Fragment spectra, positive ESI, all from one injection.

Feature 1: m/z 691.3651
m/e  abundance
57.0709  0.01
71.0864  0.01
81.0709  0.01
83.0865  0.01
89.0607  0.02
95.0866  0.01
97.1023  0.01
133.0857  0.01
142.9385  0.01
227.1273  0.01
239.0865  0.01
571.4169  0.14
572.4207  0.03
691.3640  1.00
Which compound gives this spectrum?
Unknown. RT 458 s.

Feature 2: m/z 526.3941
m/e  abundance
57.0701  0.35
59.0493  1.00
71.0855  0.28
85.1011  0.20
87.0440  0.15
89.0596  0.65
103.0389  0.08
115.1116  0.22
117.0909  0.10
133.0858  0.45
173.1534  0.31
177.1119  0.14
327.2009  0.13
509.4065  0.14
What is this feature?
Ion C26H56NO9+, likely [M+NH4]+ of C26H52O9; structure open. (p = 0.98). RT 441 s.
Annotated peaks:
57.0701: C4H9+
59.0493: C3H7O+
71.0855: C5H11+
85.1011: C6H13+
87.0440: C4H7O2+
89.0596: C4H9O2+
103.0389: C4H7O3+
115.1116: C7H15O+
117.0909: C6H13O2+
133.0858: C6H13O3+
173.1534: C10H21O2+
177.1119: C8H17O4+
327.2009: C14H31O8+

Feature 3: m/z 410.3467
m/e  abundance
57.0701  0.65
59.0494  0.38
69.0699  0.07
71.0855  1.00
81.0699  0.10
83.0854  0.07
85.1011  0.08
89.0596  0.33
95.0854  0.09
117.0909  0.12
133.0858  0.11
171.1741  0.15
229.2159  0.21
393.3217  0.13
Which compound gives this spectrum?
Ion C21H48NO6+, likely [M+NH4]+ of C21H44O6; structure open. (p = 0.96). RT 408 s.
Annotated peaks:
57.0701: C4H9+
59.0494: C3H7O+
69.0699: C5H9+
71.0855: C5H11+
81.0699: C6H9+
83.0854: C6H11+
85.1011: C6H13+
95.0854: C7H11+
117.0909: C6H13O2+
171.1741: C11H23O+
393.3217: C21H45O6+
Structure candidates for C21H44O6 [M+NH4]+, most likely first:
CCCCCCCCOCC(C)OCC(C)OCC(C)OCCOCCO (in silico) 11%
not listed 89%

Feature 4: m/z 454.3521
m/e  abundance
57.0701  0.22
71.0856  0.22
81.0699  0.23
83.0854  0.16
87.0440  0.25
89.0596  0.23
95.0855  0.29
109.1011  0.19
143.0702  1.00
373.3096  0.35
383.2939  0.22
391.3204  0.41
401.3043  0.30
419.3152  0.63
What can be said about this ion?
Ion formula C26H48NO5+; adduct and structure open. (p = 0.96). RT 458 s.
Annotated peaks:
57.0701: C4H9+
71.0856: C5H11+
81.0699: C6H9+
83.0854: C6H11+
87.0440: C4H7O2+
95.0855: C7H11+
109.1011: C8H13+
143.0702: C7H11O3+
373.3096: C25H41O2+
383.2939: C26H39O2+
391.3204: C25H43O3+
401.3043: C26H41O3+
419.3152: C26H43O4+

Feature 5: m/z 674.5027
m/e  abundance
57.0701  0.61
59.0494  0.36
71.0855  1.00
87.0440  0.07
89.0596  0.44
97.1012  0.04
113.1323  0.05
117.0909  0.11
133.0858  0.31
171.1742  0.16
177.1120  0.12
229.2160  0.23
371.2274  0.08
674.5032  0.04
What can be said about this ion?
Ion C33H72NO12+, likely [M+NH4]+ of C33H68O12; structure open. (p = 0.98). RT 405 s.
Annotated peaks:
57.0701: C4H9+
59.0494: C3H7O+
71.0855: C5H11+
87.0440: C4H7O2+
89.0596: C4H9O2+
113.1323: C8H17+
117.0909: C6H13O2+
133.0858: C6H13O3+
171.1742: C11H23O+
177.1120: C8H17O4+
229.2160: C14H29O2+
371.2274: C16H35O9+
674.5032: precursor
Structure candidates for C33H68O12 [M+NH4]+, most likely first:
CCCCCCCCOCC(C)OCC(C)OCC(C)OCCOCCOCCOCCOCCOCCOCCOCCO (in silico) 21%
CCCCCCCCCCCOCCOCCOCCOCCOCCOCCOCCOCCOCCOCCOCCO 4%
not listed 75%

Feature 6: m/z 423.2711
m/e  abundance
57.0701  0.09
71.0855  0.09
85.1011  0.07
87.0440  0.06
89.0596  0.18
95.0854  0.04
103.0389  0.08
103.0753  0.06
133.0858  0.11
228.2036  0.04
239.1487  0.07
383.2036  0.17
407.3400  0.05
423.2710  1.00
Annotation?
Ion C22H40NaO6+, likely [M+Na]+ of C22H40O6; structure open. (p = 0.96). RT 416 s.
Annotated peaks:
57.0701: C4H9+
71.0855: C5H11+
85.1011: C6H13+
87.0440: C4H7O2+
95.0854: C7H11+
103.0389: C4H7O3+
103.0753: C5H11O2+
239.1487: C10H23O6+
423.2710: precursor

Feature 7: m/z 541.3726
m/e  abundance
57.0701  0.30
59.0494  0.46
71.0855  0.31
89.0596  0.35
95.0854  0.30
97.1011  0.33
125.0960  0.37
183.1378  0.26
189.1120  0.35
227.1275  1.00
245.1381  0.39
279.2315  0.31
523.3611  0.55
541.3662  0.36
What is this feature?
Ion formula probably C30H53O8+. (p = 0.56). RT 449 s.
Annotated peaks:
57.0701: C4H9+
59.0494: C3H7O+
71.0855: C5H11+
95.0854: C7H11+
97.1011: C7H13+
125.0960: C8H13O+
183.1378: C11H19O2+
189.1120: C9H17O4+
227.1275: C12H19O4+
245.1381: C12H21O5+
279.2315: C18H31O2+
523.3611: C30H51O7+

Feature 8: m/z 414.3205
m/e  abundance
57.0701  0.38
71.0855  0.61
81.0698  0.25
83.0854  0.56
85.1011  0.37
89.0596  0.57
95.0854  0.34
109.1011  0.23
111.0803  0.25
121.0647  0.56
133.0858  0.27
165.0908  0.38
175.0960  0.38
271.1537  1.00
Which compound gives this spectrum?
Ion formula C23H44NO5+; adduct and structure open. (p = 0.93). RT 426 s.
Annotated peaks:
57.0701: C4H9+
71.0855: C5H11+
81.0698: C6H9+
83.0854: C6H11+
85.1011: C6H13+
95.0854: C7H11+
109.1011: C8H13+
111.0803: C7H11O+
121.0647: C8H9O+
165.0908: C10H13O2+
175.0960: C8H15O4+
271.1537: C14H23O5+

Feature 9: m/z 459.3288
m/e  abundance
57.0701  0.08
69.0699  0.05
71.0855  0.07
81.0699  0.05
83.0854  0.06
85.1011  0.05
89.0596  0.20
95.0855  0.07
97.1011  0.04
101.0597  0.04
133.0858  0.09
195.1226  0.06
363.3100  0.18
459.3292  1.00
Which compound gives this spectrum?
Ion C23H48NaO7+, likely [M+Na]+ of C23H48O7; structure open. Another ion of the same compound would help confirm this. (p = 0.91). RT 409 s.
Annotated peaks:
57.0701: C4H9+
69.0699: C5H9+
71.0855: C5H11+
81.0699: C6H9+
83.0854: C6H11+
85.1011: C6H13+
89.0596: C4H9O2+
95.0855: C7H11+
97.1011: C7H13+
101.0597: C5H9O2+
133.0858: C6H13O3+
195.1226: C8H19O5+
363.3100: C20H43O5+
459.3292: precursor

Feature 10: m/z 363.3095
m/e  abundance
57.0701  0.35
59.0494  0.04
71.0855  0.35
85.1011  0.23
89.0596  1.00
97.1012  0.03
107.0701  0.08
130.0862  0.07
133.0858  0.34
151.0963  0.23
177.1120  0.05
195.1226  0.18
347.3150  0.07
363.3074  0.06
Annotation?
Ion formula C20H43O5+; adduct and structure open. (p = 0.99). RT 445 s.
Annotated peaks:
57.0701: C4H9+
71.0855: C5H11+
85.1011: C6H13+
107.0701: C4H11O3+
151.0963: C6H15O4+
195.1226: C8H19O5+
363.3074: precursor

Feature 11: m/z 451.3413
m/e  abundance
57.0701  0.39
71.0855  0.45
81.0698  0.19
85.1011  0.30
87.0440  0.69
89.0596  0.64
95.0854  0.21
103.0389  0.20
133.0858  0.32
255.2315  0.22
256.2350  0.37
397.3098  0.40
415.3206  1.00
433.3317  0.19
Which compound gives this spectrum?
Ion formula C27H47O5+; adduct and structure open. (p = 0.93). RT 462 s.
Annotated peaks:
57.0701: C4H9+
71.0855: C5H11+
81.0698: C6H9+
85.1011: C6H13+
87.0440: C4H7O2+
95.0854: C7H11+
103.0389: C4H7O3+
255.2315: C16H31O2+
397.3098: C27H41O2+
415.3206: C27H43O3+
433.3317: C27H45O4+

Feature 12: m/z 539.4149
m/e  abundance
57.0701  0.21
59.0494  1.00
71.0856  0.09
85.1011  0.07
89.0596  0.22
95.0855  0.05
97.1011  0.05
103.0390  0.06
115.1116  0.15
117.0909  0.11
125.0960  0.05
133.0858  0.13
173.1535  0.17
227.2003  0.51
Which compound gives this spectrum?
Ion formula C28H59O9+; adduct and structure open. (p = 0.99). RT 417 s.
Annotated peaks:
57.0701: C4H9+
59.0494: C3H7O+
71.0856: C5H11+
85.1011: C6H13+
89.0596: C4H9O2+
95.0855: C7H11+
97.1011: C7H13+
103.0390: C4H7O3+
115.1116: C7H15O+
117.0909: C6H13O2+
125.0960: C8H13O+
133.0858: C6H13O3+
173.1535: C10H21O2+
227.2003: C14H27O2+

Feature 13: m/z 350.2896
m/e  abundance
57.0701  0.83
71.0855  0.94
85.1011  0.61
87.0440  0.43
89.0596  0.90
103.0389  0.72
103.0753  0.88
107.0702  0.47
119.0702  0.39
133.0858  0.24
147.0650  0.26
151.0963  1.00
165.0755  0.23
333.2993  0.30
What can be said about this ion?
Ion C18H40NO5+, likely [M+NH4]+ of C18H36O5; structure open. (p = 0.98). RT 440 s.
Annotated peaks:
57.0701: C4H9+
71.0855: C5H11+
85.1011: C6H13+
87.0440: C4H7O2+
103.0389: C4H7O3+
103.0753: C5H11O2+
107.0702: C4H11O3+
119.0702: C5H11O3+
147.0650: C6H11O4+
151.0963: C6H15O4+
165.0755: C6H13O5+

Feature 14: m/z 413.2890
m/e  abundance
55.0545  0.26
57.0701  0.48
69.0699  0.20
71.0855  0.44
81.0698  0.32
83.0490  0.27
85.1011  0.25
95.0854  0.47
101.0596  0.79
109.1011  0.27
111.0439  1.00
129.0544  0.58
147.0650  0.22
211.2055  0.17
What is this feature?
Unassigned. RT 454 s.

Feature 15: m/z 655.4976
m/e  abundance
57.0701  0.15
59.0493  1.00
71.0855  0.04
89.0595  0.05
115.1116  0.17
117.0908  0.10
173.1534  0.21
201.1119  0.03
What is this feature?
Ion formula C34H71O11+; adduct and structure open. (p = 0.98). RT 454 s.
Annotated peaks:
57.0701: C4H9+
59.0493: C3H7O+
89.0595: C4H9O2+
115.1116: C7H15O+
117.0908: C6H13O2+
173.1534: C10H21O2+

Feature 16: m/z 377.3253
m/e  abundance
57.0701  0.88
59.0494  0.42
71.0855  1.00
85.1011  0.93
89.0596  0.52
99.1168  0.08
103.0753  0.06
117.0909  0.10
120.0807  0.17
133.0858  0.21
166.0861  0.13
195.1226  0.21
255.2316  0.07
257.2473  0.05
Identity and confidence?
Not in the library, but it fragments like 3,6,9,12-Tetraoxatetracosan-1-ol (CCCCCCCCCCCCOCCOCCOCCOCCO) offset by +14.0157 = +CH2. That gives C21H44O5 ([M+H]+). Treat the relationship as a lead only. RT 461 s.
Annotated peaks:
57.0701: C4H9+
59.0494: C3H7O+
71.0855: C5H11+
85.1011: C6H13+
99.1168: C7H15+
103.0753: C5H11O2+
117.0909: C6H13O2+
195.1226: C8H19O5+
257.2473: C16H33O2+

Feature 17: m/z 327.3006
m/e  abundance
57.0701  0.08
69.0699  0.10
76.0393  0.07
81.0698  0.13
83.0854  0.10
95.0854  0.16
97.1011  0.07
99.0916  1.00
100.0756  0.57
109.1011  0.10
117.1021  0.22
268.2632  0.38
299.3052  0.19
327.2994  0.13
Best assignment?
Ion C19H39N2O2+, likely [M+H]+ of C19H38N2O2; structure open. (p = 0.95). RT 411 s.
Annotated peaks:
57.0701: C4H9+
69.0699: C5H9+
76.0393: C2H6NO2+
81.0698: C6H9+
83.0854: C6H11+
95.0854: C7H11+
97.1011: C7H13+
99.0916: C5H11N2+
100.0756: C5H10NO+
109.1011: C8H13+
117.1021: C5H13N2O+
268.2632: C17H34NO+
299.3052: C18H39N2O+
327.2994: precursor

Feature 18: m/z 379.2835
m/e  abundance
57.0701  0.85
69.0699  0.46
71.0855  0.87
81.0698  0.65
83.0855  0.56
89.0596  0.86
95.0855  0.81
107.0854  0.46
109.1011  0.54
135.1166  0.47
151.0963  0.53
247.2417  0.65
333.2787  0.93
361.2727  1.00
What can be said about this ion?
Ion formula C23H39O4+; adduct and structure open. (p = 1.00). RT 473 s.
Annotated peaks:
57.0701: C4H9+
69.0699: C5H9+
71.0855: C5H11+
81.0698: C6H9+
83.0855: C6H11+
95.0855: C7H11+
107.0854: C8H11+
109.1011: C8H13+
135.1166: C10H15+
151.0963: C6H15O4+
247.2417: C18H31+
333.2787: C22H37O2+
361.2727: C23H37O3+

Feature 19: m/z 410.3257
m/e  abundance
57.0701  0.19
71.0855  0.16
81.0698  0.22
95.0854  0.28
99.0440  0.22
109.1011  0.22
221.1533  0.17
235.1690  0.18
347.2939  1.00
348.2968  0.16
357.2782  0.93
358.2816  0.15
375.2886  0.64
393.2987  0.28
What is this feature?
Ion C24H44NO4+, likely [M+NH4]+ of C24H40O4; structure open. (p = 0.99). RT 465 s.
Annotated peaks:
57.0701: C4H9+
71.0855: C5H11+
81.0698: C6H9+
95.0854: C7H11+
99.0440: C5H7O2+
109.1011: C8H13+
221.1533: C14H21O2+
235.1690: C15H23O2+
347.2939: C23H39O2+
357.2782: C24H37O2+
375.2886: C24H39O3+
393.2987: C24H41O4+

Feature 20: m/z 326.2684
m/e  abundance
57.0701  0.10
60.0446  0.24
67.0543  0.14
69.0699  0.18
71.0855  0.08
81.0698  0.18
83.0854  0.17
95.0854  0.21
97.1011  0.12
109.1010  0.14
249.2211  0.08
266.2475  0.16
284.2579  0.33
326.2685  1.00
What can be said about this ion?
Ion formula C19H36NO3+; adduct and structure open. (p = 0.99). RT 426 s.
Annotated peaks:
57.0701: C4H9+
60.0446: C2H6NO+
67.0543: C5H7+
69.0699: C5H9+
71.0855: C5H11+
81.0698: C6H9+
83.0854: C6H11+
95.0854: C7H11+
97.1011: C7H13+
109.1010: C8H13+
249.2211: C17H29O+
266.2475: C17H32NO+
284.2579: C17H34NO2+
326.2685: precursor

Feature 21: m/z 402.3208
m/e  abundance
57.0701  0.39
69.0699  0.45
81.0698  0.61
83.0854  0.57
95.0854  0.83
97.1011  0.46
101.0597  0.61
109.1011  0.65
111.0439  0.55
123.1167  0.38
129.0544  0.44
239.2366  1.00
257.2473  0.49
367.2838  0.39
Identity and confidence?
Ion C22H44NO5+, likely [M+NH4]+ of C22H40O5; structure open. (p = 0.99). RT 442 s.
Annotated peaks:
57.0701: C4H9+
69.0699: C5H9+
81.0698: C6H9+
83.0854: C6H11+
95.0854: C7H11+
97.1011: C7H13+
101.0597: C5H9O2+
109.1011: C8H13+
111.0439: C6H7O2+
123.1167: C9H15+
129.0544: C6H9O3+
239.2366: C16H31O+
257.2473: C16H33O2+
367.2838: C22H39O4+

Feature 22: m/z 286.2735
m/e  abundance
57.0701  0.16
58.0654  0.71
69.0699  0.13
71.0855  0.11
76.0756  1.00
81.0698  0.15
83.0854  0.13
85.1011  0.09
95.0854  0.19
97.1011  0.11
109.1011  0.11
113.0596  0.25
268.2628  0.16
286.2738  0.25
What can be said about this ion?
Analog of Lauric isopropanolamide (CCCCCCCCCCCC(=O)NCC(C)O); mass difference +28.0313, +C2H4. That gives C17H35NO2 ([M+H]+). The link is tentative. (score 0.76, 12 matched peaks). RT 413 s.
Annotated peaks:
57.0701: C4H9+
58.0654: C3H8N+
69.0699: C5H9+
71.0855: C5H11+
76.0756: C3H10NO+
81.0698: C6H9+
83.0854: C6H11+
85.1011: C6H13+
95.0854: C7H11+
97.1011: C7H13+
109.1011: C8H13+
268.2628: C17H34NO+
286.2738: precursor

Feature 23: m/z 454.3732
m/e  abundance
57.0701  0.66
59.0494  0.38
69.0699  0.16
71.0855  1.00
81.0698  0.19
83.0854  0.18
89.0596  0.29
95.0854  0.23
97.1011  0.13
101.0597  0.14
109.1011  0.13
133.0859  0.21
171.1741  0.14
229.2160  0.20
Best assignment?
Ion C23H52NO7+, likely [M+NH4]+ of C23H48O7; structure open. (p = 0.95). RT 408 s.
Annotated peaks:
57.0701: C4H9+
59.0494: C3H7O+
69.0699: C5H9+
71.0855: C5H11+
81.0698: C6H9+
83.0854: C6H11+
89.0596: C4H9O2+
95.0854: C7H11+
97.1011: C7H13+
101.0597: C5H9O2+
109.1011: C8H13+
133.0859: C6H13O3+
171.1741: C11H23O+
229.2160: C14H29O2+
Structure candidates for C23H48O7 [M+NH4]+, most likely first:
CCCCCCCCOCC(C)OCC(C)OCC(C)OCCOCCOCCO (in silico) 18%
not listed 82%

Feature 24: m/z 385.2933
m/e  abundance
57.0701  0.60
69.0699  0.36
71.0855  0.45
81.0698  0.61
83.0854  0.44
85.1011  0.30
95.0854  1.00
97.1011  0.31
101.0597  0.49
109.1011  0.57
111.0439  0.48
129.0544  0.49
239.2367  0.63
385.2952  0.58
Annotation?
Ion formula C22H41O5+; adduct and structure open. (p = 1.00). RT 454 s.
Annotated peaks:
57.0701: C4H9+
69.0699: C5H9+
71.0855: C5H11+
81.0698: C6H9+
83.0854: C6H11+
85.1011: C6H13+
95.0854: C7H11+
97.1011: C7H13+
101.0597: C5H9O2+
109.1011: C8H13+
111.0439: C6H7O2+
129.0544: C6H9O3+
239.2367: C16H31O+
385.2952: precursor
Structure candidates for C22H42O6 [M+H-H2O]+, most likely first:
Span 40, CCCCCCCCCCCCCCCC(=O)OCC(O)C1OCC(O)C1O 30%
not listed 70%

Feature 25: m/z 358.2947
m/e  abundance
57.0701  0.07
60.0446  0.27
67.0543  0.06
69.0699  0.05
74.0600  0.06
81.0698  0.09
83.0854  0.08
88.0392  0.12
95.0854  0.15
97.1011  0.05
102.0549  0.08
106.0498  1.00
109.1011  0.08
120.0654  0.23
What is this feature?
Ion formula C20H40NO4+; adduct and structure open. Likely class: Carboxylic acids and derivatives. (p = 1.00). RT 442 s.
Annotated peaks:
57.0701: C4H9+
60.0446: C2H6NO+
67.0543: C5H7+
69.0699: C5H9+
74.0600: C3H8NO+
81.0698: C6H9+
83.0854: C6H11+
88.0392: C3H6NO2+
95.0854: C7H11+
97.1011: C7H13+
102.0549: C4H8NO2+
106.0498: C3H8NO3+
109.1011: C8H13+
120.0654: C4H10NO3+

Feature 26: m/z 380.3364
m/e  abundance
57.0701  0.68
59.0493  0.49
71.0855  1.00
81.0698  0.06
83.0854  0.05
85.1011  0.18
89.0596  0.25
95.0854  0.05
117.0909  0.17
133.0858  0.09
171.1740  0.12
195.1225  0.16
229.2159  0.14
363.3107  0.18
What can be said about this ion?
Ion C20H46NO5+, likely [M+NH4]+ of C20H42O5; structure open. (p = 0.93). RT 435 s.
Annotated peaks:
57.0701: C4H9+
59.0493: C3H7O+
71.0855: C5H11+
81.0698: C6H9+
83.0854: C6H11+
85.1011: C6H13+
95.0854: C7H11+
117.0909: C6H13O2+
171.1740: C11H23O+
195.1225: C8H19O5+
363.3107: C20H43O5+

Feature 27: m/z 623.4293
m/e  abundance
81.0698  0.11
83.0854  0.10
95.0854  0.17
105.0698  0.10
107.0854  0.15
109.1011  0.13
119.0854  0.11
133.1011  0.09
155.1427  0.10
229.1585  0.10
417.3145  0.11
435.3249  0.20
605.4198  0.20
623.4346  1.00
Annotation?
No confident match or formula. RT 449 s.

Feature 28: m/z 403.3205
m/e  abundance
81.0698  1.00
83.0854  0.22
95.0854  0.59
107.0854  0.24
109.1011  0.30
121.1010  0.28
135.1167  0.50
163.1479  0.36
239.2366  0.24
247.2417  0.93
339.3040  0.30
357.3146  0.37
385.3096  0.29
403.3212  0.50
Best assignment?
Ion formula C26H43O3+; adduct and structure open. (p = 1.00). RT 460 s.
Annotated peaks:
81.0698: C6H9+
83.0854: C6H11+
95.0854: C7H11+
107.0854: C8H11+
109.1011: C8H13+
121.1010: C9H13+
135.1167: C10H15+
163.1479: C12H19+
239.2366: C16H31O+
247.2417: C18H31+
339.3040: C25H39+
357.3146: C25H41O+
385.3096: C26H41O2+
403.3212: precursor

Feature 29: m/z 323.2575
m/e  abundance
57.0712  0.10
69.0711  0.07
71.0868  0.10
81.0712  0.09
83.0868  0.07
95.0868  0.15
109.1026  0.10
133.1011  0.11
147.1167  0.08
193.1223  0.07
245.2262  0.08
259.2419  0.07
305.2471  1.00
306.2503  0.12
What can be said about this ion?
Ion formula C20H35O3+; adduct and structure open. (p = 1.00). RT 452 s.
Annotated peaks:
133.1011: C10H13+
147.1167: C11H15+
193.1223: C12H17O2+
245.2262: C18H29+
259.2419: C19H31+
305.2471: C20H33O2+

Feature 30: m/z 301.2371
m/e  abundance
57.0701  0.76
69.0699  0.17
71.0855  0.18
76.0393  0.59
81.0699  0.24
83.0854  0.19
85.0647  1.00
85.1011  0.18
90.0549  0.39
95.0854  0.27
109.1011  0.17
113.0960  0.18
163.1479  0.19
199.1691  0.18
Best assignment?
Ion C17H33O4+, likely [M+H]+ of C17H32O4; structure open. (p = 0.92). RT 424 s.
Annotated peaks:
57.0701: C4H9+
69.0699: C5H9+
71.0855: C5H11+
81.0699: C6H9+
83.0854: C6H11+
85.0647: C5H9O+
85.1011: C6H13+
95.0854: C7H11+
109.1011: C8H13+
113.0960: C7H13O+
163.1479: C12H19+
199.1691: C12H23O2+

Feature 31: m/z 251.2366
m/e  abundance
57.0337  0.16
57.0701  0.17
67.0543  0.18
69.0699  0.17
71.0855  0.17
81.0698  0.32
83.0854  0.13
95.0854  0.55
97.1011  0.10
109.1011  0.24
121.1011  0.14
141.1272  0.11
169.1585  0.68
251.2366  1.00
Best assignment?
Ion formula C17H31O+; adduct and structure open. (p = 1.00). RT 423 s.
Annotated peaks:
57.0337: C3H5O+
57.0701: C4H9+
67.0543: C5H7+
69.0699: C5H9+
71.0855: C5H11+
81.0698: C6H9+
83.0854: C6H11+
95.0854: C7H11+
97.1011: C7H13+
109.1011: C8H13+
121.1011: C9H13+
141.1272: C9H17O+
169.1585: C11H21O+
251.2366: precursor

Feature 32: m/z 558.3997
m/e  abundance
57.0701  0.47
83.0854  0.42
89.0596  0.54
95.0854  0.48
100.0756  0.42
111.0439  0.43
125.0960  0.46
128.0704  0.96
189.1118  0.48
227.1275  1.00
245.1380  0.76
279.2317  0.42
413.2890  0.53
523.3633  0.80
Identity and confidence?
Ion formula C30H56NO8+; adduct and structure open. (p = 0.99). RT 446 s.
Annotated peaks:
57.0701: C4H9+
83.0854: C6H11+
95.0854: C7H11+
111.0439: C6H7O2+
125.0960: C8H13O+
189.1118: C9H17O4+
227.1275: C12H19O4+
245.1380: C12H21O5+
279.2317: C18H31O2+
413.2890: C23H41O6+
523.3633: C30H51O7+

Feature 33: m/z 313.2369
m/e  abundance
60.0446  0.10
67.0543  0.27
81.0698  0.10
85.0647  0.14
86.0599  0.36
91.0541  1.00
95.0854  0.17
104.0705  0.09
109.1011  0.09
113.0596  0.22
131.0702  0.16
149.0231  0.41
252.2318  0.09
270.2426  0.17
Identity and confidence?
Ion formula C18H33O4+; adduct and structure open. (p = 1.00). RT 409 s.
Annotated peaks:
67.0543: C5H7+
81.0698: C6H9+
85.0647: C5H9O+
91.0541: C7H7+
95.0854: C7H11+
109.1011: C8H13+
113.0596: C6H9O2+
131.0702: C6H11O3+

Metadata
Source given for the study: built environment
Instrument: Q Exactive
Study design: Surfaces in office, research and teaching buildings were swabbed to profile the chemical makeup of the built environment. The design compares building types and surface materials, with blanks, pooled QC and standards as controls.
Method: C18 positive ESI Q Exactive Plus
Material: metal surface swab
Setting: office building
Extract: 50% ethanol
Surface location: stair_handrail
Dataset: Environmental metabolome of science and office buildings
